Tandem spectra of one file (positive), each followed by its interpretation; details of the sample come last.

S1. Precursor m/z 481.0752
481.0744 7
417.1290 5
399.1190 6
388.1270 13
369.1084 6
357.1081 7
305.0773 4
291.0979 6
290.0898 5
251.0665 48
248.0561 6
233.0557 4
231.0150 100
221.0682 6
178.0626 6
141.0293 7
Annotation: Likely formula C20H20N2O8S2 ([M+H]+, ion C20H21N2O8S2+). Confidence 0.92. tR 5.0 min.
Assigned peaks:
  481.0744 C20H21N2O8S2+ (precursor)
  417.1290 C20H21N2O8+ (loss of S2)
  399.1190 C20H19N2O7+ (loss of H2OS2)
  388.1270 C19H20N2O7+•
  233.0557 C11H9N2O4+
  141.0293 C5H5N2O3+
Chance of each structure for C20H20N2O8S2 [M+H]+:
  0.32 Gliovirin, COc1ccc(C2SSC34CC56OC5C=CC(O)C6ON3C(=O)C2NC4=O)c(O)c1OC
  0.08 COc1ccc(C=C2NC(=O)C34CC5(O)C(O)C=CC(SS3)C5ON4C2=O)c(O)c1OC
  0.06 COc1cc(C2SSC34CC56OC5C=CC(O)C6ON3C(=O)C2N=C4O)cc(O)c1OC
  0.54 not listed

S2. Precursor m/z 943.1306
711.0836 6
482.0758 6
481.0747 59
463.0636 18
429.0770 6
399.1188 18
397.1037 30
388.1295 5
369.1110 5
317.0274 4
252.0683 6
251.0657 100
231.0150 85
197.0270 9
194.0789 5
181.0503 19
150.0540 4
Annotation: No confident match or formula. tR 5.0 min.

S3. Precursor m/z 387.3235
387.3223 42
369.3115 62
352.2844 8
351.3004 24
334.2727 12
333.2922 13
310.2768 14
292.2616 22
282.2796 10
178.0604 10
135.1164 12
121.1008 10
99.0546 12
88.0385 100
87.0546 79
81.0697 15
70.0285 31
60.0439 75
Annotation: Likely formula C21H42N2O4 ([M+H]+, ion C21H43N2O4+). Confidence 0.95. tR 5.0 min.
Assigned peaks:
  387.3223 C21H43N2O4+ (precursor)
  369.3115 C21H41N2O3+ (loss of H2O)
  352.2844 C21H38NO3+ (loss of H2O + NH3)
  351.3004 C21H39N2O2+ (loss of 2 H2O)
  334.2727 C21H36NO2+ (loss of 2 H2O + NH3)
  292.2616 C19H34NO+ (loss of C2H9NO3)
  282.2796 C18H36NO+
  135.1164 C10H15+
  121.1008 C9H13+
  99.0546 C4H7N2O+
  88.0385 C3H6NO2+
  87.0546 C3H7N2O+
  81.0697 C6H9+
  70.0285 C3H4NO+
  60.0439 C2H6NO+

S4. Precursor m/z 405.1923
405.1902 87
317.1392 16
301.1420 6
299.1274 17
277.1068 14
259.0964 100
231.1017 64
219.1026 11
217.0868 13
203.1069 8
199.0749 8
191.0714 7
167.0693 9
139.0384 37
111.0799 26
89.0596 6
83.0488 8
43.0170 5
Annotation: Likely formula C22H28O7 ([M+H]+, ion C22H29O7+). Likely class: Furofurans. Confidence 0.97. tR 5.0 min.
Assigned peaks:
  405.1902 C22H29O7+ (precursor)
  317.1392 C18H21O5+ (loss of C4H8O2)
  301.1420 C18H21O4+
  299.1274 C18H19O4+
  277.1068 C15H17O5+
  259.0964 C15H15O4+
  231.1017 C14H15O3+
  219.1026 C13H15O3+
  217.0868 C13H13O3+
  203.1069 C13H15O2+
  199.0749 C13H11O2+
  167.0693 C9H11O3+
  139.0384 C7H7O3+
  111.0799 C7H11O+
  89.0596 C4H9O2+
  83.0488 C5H7O+
  43.0170 C2H3O+
Chance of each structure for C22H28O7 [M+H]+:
  0.12 Asteltoxin C, COc1cc(=O)oc(C=CC=CC=CC2OC3OC(C)C(C)(O)C3(C)C2O)c1C
  0.88 not listed

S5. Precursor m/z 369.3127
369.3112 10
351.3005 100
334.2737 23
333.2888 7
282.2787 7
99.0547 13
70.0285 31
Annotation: The ion is C21H41N2O3+. Confidence 0.99. tR 5.0 min.
Assigned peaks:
  369.3112 C21H41N2O3+ (precursor)
  351.3005 C21H39N2O2+ (loss of H2O)
  334.2737 C21H36NO2+ (loss of H2O + NH3)
  333.2888 C21H37N2O+ (loss of 2 H2O)
  282.2787 C18H36NO+ (loss of C3H5NO2)
  99.0547 C4H7N2O+
  70.0285 C3H4NO+

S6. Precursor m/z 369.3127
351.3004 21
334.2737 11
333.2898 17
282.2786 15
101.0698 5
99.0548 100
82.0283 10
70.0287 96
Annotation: The ion is C21H41N2O3+. Confidence 0.94. tR 5.0 min.
Assigned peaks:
  351.3004 C21H39N2O2+ (loss of H2O)
  334.2737 C21H36NO2+ (loss of H2O + NH3)
  333.2898 C21H37N2O+ (loss of 2 H2O)
  282.2786 C18H36NO+ (loss of C3H5NO2)
  101.0698 C4H9N2O+
  99.0548 C4H7N2O+
  82.0283 C4H4NO+
  70.0287 C3H4NO+

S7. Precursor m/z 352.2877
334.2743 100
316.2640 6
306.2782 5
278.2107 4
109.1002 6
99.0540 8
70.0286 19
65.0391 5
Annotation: Likely formula C21H37NO3 ([M+H]+, ion C21H38NO3+). Confidence 0.97. tR 5.0 min.
Assigned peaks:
  334.2743 C21H36NO2+ (loss of H2O)
  316.2640 C21H34NO+ (loss of 2 H2O)
  306.2782 C20H36NO+ (loss of CH2O2)
  278.2107 C17H28NO2+ (loss of C4H10O)
  109.1002 C8H13+
  70.0286 C3H4NO+
  65.0391 C5H5+
Chance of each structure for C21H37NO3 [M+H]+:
  0.06 CC(C)CCC(C)CCCCCCCCC(O)=C1C(=O)CN(C)C1=O
  0.04 melophlin R, CCC(C)CCCCCCCCCCC(O)=C1C(=O)C(C)N(C)C1=O
  0.90 not listed

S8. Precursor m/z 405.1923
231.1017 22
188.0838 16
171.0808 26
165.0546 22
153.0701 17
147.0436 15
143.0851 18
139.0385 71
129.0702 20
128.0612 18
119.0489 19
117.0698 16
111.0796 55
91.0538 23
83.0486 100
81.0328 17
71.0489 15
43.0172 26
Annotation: [M+H]+ of C22H28O7. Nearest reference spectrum Asteltoxin C, COc1cc(=O)oc(C=CC=CC=CC2OC3OC(C)C(C)(O)C3(C)C2O)c1C; the fit is partial, so an isomer is as likely. (Furofurans). tR 5.0 min.
Assigned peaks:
  188.0838 C12H12O2+•
  171.0808 C12H11O+
  165.0546 C9H9O3+
  153.0701 C12H9+
  147.0436 C9H7O2+
  143.0851 C11H11+
  139.0385 C7H7O3+
  129.0702 C10H9+
  128.0612 C10H8+•
  119.0489 C8H7O+
  117.0698 C9H9+
  111.0796 C7H11O+
  91.0538 C7H7+
  83.0486 C5H7O+
  81.0328 C5H5O+
  71.0489 C4H7O+
  43.0172 C2H3O+

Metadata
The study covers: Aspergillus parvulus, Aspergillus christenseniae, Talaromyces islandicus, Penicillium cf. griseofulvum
MS platform: 6545 Q-TOF LC/MS
Study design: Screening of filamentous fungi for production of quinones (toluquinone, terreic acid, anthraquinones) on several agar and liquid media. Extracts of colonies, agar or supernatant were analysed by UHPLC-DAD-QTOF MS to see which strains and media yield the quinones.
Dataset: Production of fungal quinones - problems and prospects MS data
